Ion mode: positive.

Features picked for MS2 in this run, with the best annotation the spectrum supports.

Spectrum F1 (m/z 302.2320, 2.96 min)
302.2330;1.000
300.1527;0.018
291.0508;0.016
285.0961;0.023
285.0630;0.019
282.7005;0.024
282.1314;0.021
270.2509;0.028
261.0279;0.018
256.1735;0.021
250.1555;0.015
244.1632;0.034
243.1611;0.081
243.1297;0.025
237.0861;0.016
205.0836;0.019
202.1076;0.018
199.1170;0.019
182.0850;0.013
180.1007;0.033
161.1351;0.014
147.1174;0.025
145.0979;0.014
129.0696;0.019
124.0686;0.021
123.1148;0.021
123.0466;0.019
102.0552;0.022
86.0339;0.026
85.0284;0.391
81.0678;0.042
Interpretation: Ion formula C16H32NO4+; adduct and structure open.
Annotated peaks: m/z 302.2330 precursor; m/z 202.1076 C9H16NO4+; m/z 147.1174 C11H15+; m/z 129.0696 C10H9+; m/z 102.0552 C4H8NO2+; m/z 85.0284 C4H5O2+

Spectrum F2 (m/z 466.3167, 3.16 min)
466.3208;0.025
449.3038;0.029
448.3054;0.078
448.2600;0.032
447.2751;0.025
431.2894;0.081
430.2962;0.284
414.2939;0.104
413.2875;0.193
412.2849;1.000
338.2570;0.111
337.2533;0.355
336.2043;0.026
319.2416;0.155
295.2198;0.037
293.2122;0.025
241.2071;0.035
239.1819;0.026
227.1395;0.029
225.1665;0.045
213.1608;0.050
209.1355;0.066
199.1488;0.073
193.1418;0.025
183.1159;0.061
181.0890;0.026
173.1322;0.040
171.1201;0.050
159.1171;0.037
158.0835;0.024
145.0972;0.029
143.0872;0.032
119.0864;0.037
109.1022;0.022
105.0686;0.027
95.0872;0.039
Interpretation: Level 3: C26H43NO6 | [M+H]+ | glycocholic acid or isomer | C(C)(CCC(=O)NCC(=O)O)C1CCC2C3C(O)CC4CC(O)CCC4(C)C3CC(O)C12C.
Annotated peaks: m/z 448.3054 C26H42NO5+ loss of H2O; m/z 430.2962 C26H40NO4+ loss of 2 H2O; m/z 412.2849 C26H38NO3+ loss of 3 H2O; m/z 337.2533 C24H33O+; m/z 319.2416 C24H31+; m/z 183.1159 C14H15+; m/z 173.1322 C13H17+; m/z 159.1171 C12H15+

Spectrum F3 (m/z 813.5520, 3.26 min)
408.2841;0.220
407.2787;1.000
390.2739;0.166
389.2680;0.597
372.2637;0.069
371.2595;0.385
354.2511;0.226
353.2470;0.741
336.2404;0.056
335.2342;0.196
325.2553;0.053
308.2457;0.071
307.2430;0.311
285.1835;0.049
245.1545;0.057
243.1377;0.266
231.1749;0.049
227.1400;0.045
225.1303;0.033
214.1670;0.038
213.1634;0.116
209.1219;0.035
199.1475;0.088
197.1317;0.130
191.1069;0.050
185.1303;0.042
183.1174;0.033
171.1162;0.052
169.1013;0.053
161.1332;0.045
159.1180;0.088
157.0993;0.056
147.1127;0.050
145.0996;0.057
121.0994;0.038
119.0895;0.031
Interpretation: Ion formula C48H77O10+; adduct and structure open.
Annotated peaks: m/z 407.2787 C24H39O5+; m/z 389.2680 C24H37O4+; m/z 353.2470 C24H33O2+; m/z 335.2342 C24H31O+; m/z 307.2430 C23H31+; m/z 285.1835 C19H25O2+; m/z 243.1377 C16H19O2+; m/z 231.1749 C16H23O+; m/z 213.1634 C16H21+; m/z 199.1475 C15H19+; m/z 197.1317 C15H17+; m/z 191.1069 C12H15O2+; m/z 171.1162 C13H15+; m/z 169.1013 C13H13+; m/z 145.0996 C11H13+

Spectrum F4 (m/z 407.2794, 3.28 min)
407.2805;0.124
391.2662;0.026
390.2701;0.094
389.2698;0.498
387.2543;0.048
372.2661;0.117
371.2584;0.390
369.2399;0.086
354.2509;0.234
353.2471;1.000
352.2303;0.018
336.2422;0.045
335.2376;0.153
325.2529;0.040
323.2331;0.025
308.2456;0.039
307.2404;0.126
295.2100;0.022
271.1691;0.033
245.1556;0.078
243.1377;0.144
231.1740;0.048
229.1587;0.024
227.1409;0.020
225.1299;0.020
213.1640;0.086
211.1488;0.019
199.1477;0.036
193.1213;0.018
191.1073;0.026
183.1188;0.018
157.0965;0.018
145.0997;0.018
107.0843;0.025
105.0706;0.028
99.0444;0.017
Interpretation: Ion formula C24H39O5+; adduct and structure open.
Annotated peaks: m/z 407.2805 precursor; m/z 389.2698 C24H37O4+ loss of H2O; m/z 372.2661 C24H36O3+•; m/z 371.2584 C24H35O3+ loss of 2 H2O; m/z 353.2471 C24H33O2+ loss of 3 H2O; m/z 335.2376 C24H31O+ loss of H8O4; m/z 325.2529 C23H33O+ loss of CH6O4; m/z 307.2404 C23H31+; m/z 231.1740 C16H23O+; m/z 213.1640 C16H21+

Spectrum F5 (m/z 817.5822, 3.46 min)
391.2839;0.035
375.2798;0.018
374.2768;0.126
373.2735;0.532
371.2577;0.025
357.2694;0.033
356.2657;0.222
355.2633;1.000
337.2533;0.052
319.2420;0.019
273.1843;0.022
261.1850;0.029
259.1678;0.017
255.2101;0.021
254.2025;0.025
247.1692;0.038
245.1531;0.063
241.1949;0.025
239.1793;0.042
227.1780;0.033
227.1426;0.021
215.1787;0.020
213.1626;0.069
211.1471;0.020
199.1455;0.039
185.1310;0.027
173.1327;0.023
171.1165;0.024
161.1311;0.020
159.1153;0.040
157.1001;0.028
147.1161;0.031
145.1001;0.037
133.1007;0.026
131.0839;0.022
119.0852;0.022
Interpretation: Ion formula C48H81O10+; adduct and structure open.
Annotated peaks: m/z 373.2735 C24H37O3+; m/z 355.2633 C24H35O2+; m/z 337.2533 C24H33O+; m/z 245.1531 C16H21O2+; m/z 239.1793 C18H23+; m/z 213.1626 C16H21+

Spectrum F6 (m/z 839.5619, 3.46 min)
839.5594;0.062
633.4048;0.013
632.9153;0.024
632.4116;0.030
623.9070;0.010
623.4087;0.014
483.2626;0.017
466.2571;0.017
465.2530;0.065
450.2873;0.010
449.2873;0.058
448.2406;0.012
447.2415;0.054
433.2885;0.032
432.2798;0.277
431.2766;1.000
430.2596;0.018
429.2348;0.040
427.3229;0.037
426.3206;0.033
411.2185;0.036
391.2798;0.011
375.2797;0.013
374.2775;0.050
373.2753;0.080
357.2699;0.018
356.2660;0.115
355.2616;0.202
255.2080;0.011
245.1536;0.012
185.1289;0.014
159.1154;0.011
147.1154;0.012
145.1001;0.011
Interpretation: Ion formula C48H80NaO10+; adduct and structure open.
Annotated peaks: m/z 839.5594 precursor; m/z 356.2660 C22H37NaO2+•

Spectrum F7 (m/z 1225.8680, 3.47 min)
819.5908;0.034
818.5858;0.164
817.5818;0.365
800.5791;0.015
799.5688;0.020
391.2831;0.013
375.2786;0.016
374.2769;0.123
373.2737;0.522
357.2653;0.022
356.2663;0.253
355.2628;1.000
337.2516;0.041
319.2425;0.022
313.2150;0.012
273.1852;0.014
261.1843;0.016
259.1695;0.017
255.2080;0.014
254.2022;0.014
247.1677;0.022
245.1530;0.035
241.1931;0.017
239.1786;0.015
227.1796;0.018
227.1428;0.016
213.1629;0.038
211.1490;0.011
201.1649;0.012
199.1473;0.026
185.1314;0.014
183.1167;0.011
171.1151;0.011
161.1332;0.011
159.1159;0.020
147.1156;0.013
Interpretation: Not annotated.

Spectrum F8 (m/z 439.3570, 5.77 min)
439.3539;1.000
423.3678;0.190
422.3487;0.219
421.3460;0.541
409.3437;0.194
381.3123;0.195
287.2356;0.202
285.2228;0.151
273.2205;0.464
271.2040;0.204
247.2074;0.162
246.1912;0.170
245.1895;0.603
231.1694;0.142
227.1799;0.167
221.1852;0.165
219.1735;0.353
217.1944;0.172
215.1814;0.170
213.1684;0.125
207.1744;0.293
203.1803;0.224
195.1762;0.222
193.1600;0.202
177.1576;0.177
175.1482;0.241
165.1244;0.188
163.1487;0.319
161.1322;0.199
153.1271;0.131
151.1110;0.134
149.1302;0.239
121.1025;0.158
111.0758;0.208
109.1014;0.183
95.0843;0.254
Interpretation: Ion formula C30H47O2+; adduct and structure open.
Annotated peaks: m/z 439.3539 precursor; m/z 421.3460 C30H45O+ loss of H2O; m/z 409.3437 C29H45O+ loss of CH2O; m/z 381.3123 C27H41O+ loss of C3H6O; m/z 287.2356 C20H31O+; m/z 273.2205 C19H29O+; m/z 271.2040 C19H27O+; m/z 245.1895 C17H25O+; m/z 227.1799 C17H23+; m/z 219.1735 C15H23O+; m/z 217.1944 C16H25+; m/z 207.1744 C14H23O+; m/z 175.1482 C13H19+; m/z 163.1487 C12H19+; m/z 161.1322 C12H17+; m/z 153.1271 C10H17O+; m/z 151.1110 C10H15O+; m/z 109.1014 C8H13+; m/z 95.0843 C7H11+
